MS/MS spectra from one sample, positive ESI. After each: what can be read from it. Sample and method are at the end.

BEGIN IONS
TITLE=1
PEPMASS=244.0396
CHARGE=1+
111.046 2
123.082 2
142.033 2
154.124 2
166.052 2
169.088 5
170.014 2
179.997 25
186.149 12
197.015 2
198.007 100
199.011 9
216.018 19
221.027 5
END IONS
No confident match or formula. Eluted at 2.6 min.

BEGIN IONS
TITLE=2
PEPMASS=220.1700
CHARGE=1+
84.961 1
90.977 7
91.055 3 C7H7+
119.049 10 C8H7O+
135.046 3
163.039 7
166.052 1
176.144 9 C12H18N+
178.123 9 C11H16NO+
179.073 2
180.068 2
197.015 1
198.010 3
220.170 100 precursor
END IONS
Likely formula C14H21NO ([M+H]+, ion C14H22NO+). Class: Benzene and substituted derivatives. (p = 0.94). Eluted at 2.6 min.

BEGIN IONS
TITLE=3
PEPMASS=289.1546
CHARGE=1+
84.045 1
84.960 2
119.061 1
145.040 2 C8H5N2O+
146.084 1
161.071 8 C9H9N2O+
162.075 1
174.079 1
243.149 1
268.013 1
271.144 38 C16H19N2O2+
272.147 9
273.152 1
289.154 100 precursor
END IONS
Likely formula C16H20N2O3 ([M+H]+, ion C16H21N2O3+). (p = 0.72). Eluted at 2.7 min.

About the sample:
Organism: Zea mays
MS platform: Q-Exactive
Preparation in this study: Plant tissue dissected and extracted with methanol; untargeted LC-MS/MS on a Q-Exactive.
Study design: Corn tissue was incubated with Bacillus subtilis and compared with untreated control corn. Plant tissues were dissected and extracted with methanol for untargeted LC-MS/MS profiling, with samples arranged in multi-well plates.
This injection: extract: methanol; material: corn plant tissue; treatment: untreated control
Dataset: Corn-Bacillus Interaction V
